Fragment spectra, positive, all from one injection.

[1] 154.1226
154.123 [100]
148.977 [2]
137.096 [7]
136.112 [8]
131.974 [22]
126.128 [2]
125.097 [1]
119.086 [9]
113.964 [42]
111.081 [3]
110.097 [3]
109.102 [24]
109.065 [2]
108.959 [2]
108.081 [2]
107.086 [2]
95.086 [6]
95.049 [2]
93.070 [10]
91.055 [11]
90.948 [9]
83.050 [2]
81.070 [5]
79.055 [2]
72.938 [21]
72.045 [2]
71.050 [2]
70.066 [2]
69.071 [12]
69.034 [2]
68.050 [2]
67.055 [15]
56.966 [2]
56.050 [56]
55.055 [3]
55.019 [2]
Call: Composition C9H16NO+; not identified further. Estimated probability 1.00. RT = 2.6 min.
Peak assignments: 55.055: C4H7+ (C5H9NO lost); 56.050: C3H6N+ (C6H10O lost); 67.055: C5H7+ (C4H9NO lost); 69.071: C5H9+ (C4H7NO lost); 81.070: C6H9+ (C3H7NO lost); 91.055: C7H7+ (C2H9NO lost); 93.070: C7H9+ (C2H7NO lost); 95.086: C7H11+ (C2H5NO lost); 108.081: C7H10N+ (C2H6O lost); 109.102: C8H13+ (CH3NO lost); 110.097: C7H12N+ (C2H4O lost); 111.081: C7H11O+ (C2H5N lost); 119.086: C9H11+ (H2O + NH3 lost); 136.112: C9H14N+ (H2O lost); 137.096: C9H13O+ (NH3 lost); 154.123: precursor

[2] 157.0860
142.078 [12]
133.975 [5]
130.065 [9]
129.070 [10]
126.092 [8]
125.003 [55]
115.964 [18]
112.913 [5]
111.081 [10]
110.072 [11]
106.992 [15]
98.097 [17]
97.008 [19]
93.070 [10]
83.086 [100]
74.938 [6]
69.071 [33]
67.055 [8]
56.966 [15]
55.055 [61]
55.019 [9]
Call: Composition C8H13O3+; not identified further. Estimated probability 1.00. RT = 2.7 min.
Peak assignments: 55.019: C3H3O+; 55.055: C4H7+; 67.055: C5H7+ (C3H6O3 lost); 69.071: C5H9+ (C3H4O3 lost); 83.086: C6H11+ (C2H2O3 lost); 93.070: C7H9+ (CH2O2 + H2O lost); 111.081: C7H11O+ (CH2O2 lost)
Candidates, with the chance of each: 0.19 Suberic acid, O=C(O)CCCCCCC(=O)O as [M+H-H2O]+; 0.08 3,3,5-trimethyloxane-2,6-dione, CC1CC(C)(C)C(=O)OC1=O as [M+H]+; 0.07 3-ethyl-3-methyloxane-2,6-dione, CCC1(C)CCC(=O)OC1=O as [M+H]+; 0.06 3,3-dimethyloxepane-2,7-dione, CC1(C)CCCC(=O)OC1=O as [M+H]+; 0.60 none of these

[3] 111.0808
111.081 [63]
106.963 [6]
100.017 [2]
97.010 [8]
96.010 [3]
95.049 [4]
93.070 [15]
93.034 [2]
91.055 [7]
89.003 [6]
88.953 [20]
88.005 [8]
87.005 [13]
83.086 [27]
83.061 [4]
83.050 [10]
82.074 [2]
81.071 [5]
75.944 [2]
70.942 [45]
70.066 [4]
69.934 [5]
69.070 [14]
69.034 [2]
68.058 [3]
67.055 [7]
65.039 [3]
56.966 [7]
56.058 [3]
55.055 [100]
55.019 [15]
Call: Composition C7H11O+; not identified further. Estimated probability 1.00. RT = 2.7 min.
Peak assignments: 55.019: C3H3O+ (C4H8 lost); 55.055: C4H7+ (C3H4O lost); 67.055: C5H7+ (C2H4O lost); 69.070: C5H9+ (C2H2O lost); 81.071: C6H9+ (CH2O lost); 83.050: C5H7O+ (C2H4 lost); 83.086: C6H11+ (CO lost); 93.070: C7H9+ (H2O lost); 95.049: C6H7O+ (CH4 lost); 111.081: precursor

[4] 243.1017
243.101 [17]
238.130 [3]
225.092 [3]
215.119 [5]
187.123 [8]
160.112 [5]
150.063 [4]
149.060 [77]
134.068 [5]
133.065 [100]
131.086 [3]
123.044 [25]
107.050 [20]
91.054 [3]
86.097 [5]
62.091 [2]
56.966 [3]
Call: Composition C15H15O3+; not identified further. Class: Isoflavonoids. Estimated probability 1.00. RT = 2.8 min.
Peak assignments: 107.050: C7H7O+; 123.044: C7H7O2+; 133.065: C9H9O+; 149.060: C9H9O2+ (C6H6O lost); 243.101: precursor

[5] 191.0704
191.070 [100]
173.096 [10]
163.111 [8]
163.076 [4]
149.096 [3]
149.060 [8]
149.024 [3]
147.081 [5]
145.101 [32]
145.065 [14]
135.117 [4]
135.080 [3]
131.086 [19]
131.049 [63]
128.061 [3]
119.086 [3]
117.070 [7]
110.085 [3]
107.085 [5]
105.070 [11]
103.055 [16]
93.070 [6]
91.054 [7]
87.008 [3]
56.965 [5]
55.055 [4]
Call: Composition C11H11O3+; not identified further. Estimated probability 1.00. RT = 2.8 min.
Peak assignments: 55.055: C4H7+; 87.008: C3H3O3+; 91.054: C7H7+; 93.070: C7H9+ (C4H2O3 lost); 103.055: C8H7+ (C3H4O3 lost); 105.070: C8H9+ (C3H2O3 lost); 107.085: C8H11+ (C3O3 lost); 117.070: C9H9+ (C2H2O3 lost); 119.086: C9H11+ (C2O3 lost); 131.049: C9H7O+ (C2H4O2 lost); 135.080: C9H11O+ (C2O2 lost); 145.065: C10H9O+ (CH2O2 lost); 147.081: C10H11O+ (CO2 lost); 149.024: C8H5O3+ (C3H6 lost); 149.060: C9H9O2+ (C2H2O lost); 163.076: C10H11O2+ (CO lost); 191.070: precursor
Candidates for C11H12O4 [M+H-H2O]+, with the chance of each: 0.22 5-(3,4-Dihydroxybenzyl)-4,5-dihydrofuran-2(3H)-one, O=C1CCC(Cc2ccc(O)c(O)c2)O1; 0.05 3-phenylpentanedioic acid, O=C(O)CC(CC(=O)O)c1ccccc1; 0.73 none of these

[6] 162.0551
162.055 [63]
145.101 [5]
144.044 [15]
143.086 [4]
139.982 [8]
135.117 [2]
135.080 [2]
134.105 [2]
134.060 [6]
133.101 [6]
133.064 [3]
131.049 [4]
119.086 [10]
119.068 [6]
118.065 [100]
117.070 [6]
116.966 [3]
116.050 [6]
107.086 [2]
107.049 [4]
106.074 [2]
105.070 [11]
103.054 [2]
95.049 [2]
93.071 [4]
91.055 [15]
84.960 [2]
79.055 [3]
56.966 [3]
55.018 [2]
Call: Ion C9H8NO2+, likely [M+H]+ of C9H7NO2; structure open. Estimated probability 0.97. RT = 3.0 min.
Peak assignments: 91.055: C7H7+ (C2HNO2 lost); 116.050: C8H6N+ (CH2O2 lost); 118.065: C8H8N+ (CO2 lost); 134.060: C8H8NO+ (CO lost); 144.044: C9H6NO+ (H2O lost); 162.055: precursor
Candidates for C9H7NO2 [M+H]+, with the chance of each: 0.15 Indole-3-carboxylic acid, O=C(O)c1c[nH]c2ccccc12; 0.85 none of these

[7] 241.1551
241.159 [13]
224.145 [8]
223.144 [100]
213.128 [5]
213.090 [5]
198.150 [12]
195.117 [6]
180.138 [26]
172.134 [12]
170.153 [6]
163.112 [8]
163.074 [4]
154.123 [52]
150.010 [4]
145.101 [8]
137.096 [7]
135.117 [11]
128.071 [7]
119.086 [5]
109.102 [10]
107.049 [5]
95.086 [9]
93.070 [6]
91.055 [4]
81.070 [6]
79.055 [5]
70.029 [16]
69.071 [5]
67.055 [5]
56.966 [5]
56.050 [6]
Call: Composition C12H21N2O3+; not identified further. Estimated probability 0.92. RT = 3.1 min.
Peak assignments: 56.050: C3H6N+; 67.055: C5H7+; 69.071: C5H9+; 70.029: C3H4NO+; 79.055: C6H7+; 81.070: C6H9+; 91.055: C7H7+; 93.070: C7H9+; 95.086: C7H11+; 107.049: C7H7O+; 109.102: C8H13+; 119.086: C9H11+; 128.071: C6H10NO2+; 135.117: C10H15+; 137.096: C9H13O+; 145.101: C11H13+ (CH8N2O3 lost); 154.123: C9H16NO+ (C3H5NO2 lost); 163.112: C11H15O+ (CH6N2O2 lost); 170.153: C10H20NO+ (C2HNO2 lost); 172.134: C9H18NO2+ (C3H3NO lost); 180.138: C11H18NO+ (CH3NO2 lost); 198.150: C11H20NO2+ (HNCO lost); 223.144: C12H19N2O2+ (H2O lost)

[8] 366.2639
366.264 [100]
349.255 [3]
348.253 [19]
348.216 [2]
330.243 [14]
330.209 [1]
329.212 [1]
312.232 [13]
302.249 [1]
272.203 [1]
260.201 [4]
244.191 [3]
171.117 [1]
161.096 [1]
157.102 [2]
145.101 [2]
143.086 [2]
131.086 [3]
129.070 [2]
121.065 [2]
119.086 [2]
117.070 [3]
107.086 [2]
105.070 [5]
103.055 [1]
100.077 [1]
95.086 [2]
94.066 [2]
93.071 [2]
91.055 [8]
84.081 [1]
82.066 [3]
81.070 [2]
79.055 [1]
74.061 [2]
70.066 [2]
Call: Ion C21H36NO4+, likely [M+H]+ of C21H35NO4; structure open. Estimated probability 0.90. RT = 3.2 min.
Peak assignments: 70.066: C4H8N+; 74.061: C3H8NO+; 79.055: C6H7+; 81.070: C6H9+; 82.066: C5H8N+; 84.081: C5H10N+; 91.055: C7H7+; 93.071: C7H9+; 94.066: C6H8N+; 95.086: C7H11+; 100.077: C5H10NO+; 103.055: C8H7+; 105.070: C8H9+; 107.086: C8H11+; 117.070: C9H9+; 119.086: C9H11+; 121.065: C8H9O+; 129.070: C10H9+; 131.086: C10H11+; 143.086: C11H11+; 145.101: C11H13+; 157.102: C12H13+; 161.096: C11H13O+; 171.117: C13H15+; 244.191: C13H26NO3+; 260.201: C17H26NO+; 302.249: C20H32NO+ (CH2O2 + H2O lost); 312.232: C21H30NO+ (3 H2O lost); 330.243: C21H32NO2+ (2 H2O lost); 348.253: C21H34NO3+ (H2O lost); 366.264: precursor

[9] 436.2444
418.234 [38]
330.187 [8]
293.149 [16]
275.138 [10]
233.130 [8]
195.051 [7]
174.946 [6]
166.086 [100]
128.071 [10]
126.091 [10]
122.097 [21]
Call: Ion C22H34N3O6+, likely [M+H]+ of C22H33N3O6; structure open. Estimated probability 0.91. RT = 3.2 min.
Peak assignments: 122.097: C8H12N+; 126.091: C7H12NO+; 128.071: C6H10NO2+; 166.086: C9H12NO2+; 293.149: C15H21N2O4+; 418.234: C22H32N3O5+ (H2O lost)

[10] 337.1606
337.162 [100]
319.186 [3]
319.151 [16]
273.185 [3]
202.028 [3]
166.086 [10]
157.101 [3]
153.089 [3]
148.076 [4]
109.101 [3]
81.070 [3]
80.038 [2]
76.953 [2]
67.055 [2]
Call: Formula only (level 4): C13H24N2O8, [M+H]+. RT = 3.2 min.
Peak assignments: 67.055: C5H7+; 80.038: C4H4N2+•; 81.070: C6H9+; 109.101: C8H13+; 148.076: C9H10NO+; 157.101: C12H13+; 166.086: C9H12NO2+; 319.151: C13H23N2O7+ (H2O lost); 337.162: precursor

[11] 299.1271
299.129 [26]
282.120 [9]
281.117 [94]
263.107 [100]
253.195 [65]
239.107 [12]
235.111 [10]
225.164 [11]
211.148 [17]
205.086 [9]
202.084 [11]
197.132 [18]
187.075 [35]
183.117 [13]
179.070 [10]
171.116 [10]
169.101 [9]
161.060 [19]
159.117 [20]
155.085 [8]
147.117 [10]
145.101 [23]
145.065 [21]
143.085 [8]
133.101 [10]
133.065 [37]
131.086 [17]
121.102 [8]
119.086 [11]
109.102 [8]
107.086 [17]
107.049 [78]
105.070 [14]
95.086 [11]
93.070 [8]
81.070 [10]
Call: Composition C18H19O4+; not identified further. Class: Furanoid lignans. Estimated probability 1.00. RT = 3.2 min.
Peak assignments: 81.070: C6H9+; 93.070: C7H9+; 95.086: C7H11+; 105.070: C8H9+; 107.049: C7H7O+; 107.086: C8H11+; 109.102: C8H13+; 119.086: C9H11+; 121.102: C9H13+; 131.086: C10H11+; 133.065: C9H9O+; 133.101: C10H13+; 143.085: C11H11+; 145.065: C10H9O+; 145.101: C11H13+; 147.117: C11H15+; 155.085: C12H11+; 159.117: C12H15+; 161.060: C10H9O2+; 169.101: C13H13+; 171.116: C13H15+; 179.070: C10H11O3+; 183.117: C14H15+; 187.075: C12H11O2+; 197.132: C15H17+; 205.086: C12H13O3+ (C6H6O lost); 211.148: C16H19+ (C2O4 lost); 239.107: C16H15O2+ (C2H4O2 lost); 263.107: C18H15O2+ (2 H2O lost); 281.117: C18H17O3+ (H2O lost); 299.129: precursor

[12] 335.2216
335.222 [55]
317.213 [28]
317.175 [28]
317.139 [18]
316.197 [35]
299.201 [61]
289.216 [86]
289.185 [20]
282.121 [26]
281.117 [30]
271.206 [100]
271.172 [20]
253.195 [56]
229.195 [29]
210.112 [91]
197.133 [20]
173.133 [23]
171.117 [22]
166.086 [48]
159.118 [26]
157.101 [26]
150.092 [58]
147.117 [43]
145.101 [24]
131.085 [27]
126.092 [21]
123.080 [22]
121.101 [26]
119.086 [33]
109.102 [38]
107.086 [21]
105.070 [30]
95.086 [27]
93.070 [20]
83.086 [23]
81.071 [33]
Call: Composition C20H31O4+; not identified further. Estimated probability 1.00. RT = 3.3 min.
Peak assignments: 81.071: C6H9+; 83.086: C6H11+; 93.070: C7H9+; 95.086: C7H11+; 105.070: C8H9+; 107.086: C8H11+; 109.102: C8H13+; 119.086: C9H11+; 121.101: C9H13+; 123.080: C8H11O+; 131.085: C10H11+; 145.101: C11H13+; 147.117: C11H15+; 157.101: C12H13+; 159.118: C12H15+; 171.117: C13H15+; 173.133: C13H17+; 229.195: C17H25+; 253.195: C19H25+ (CH6O4 lost); 271.206: C19H27O+ (CH2O2 + H2O lost); 289.216: C19H29O2+ (CH2O2 lost); 299.201: C20H27O2+ (2 H2O lost); 317.213: C20H29O3+ (H2O lost); 335.222: precursor
Candidates for C20H30O4 [M+H]+, with the chance of each: 0.10 C=CC1(C)CC(O)C2(CCC3C(C)(C(=O)O)CCCC3(C)C2=O)C1; 0.90 none of these

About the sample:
Organism or sample type: Rattus norvegicus
Acquired on: Q Exactive
Treatment: prebiotic diet (GOS and polydextrose)
Latitude and longitude as deposited: 42.06 N, 87.67 W
Strain: Sprague Dawley
Method: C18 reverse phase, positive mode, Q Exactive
Time: time point 2
Extract: methanol-water methanol-water (1:1)
Material: feces
Project: ONR Primary - Stool and Plasma
Accession: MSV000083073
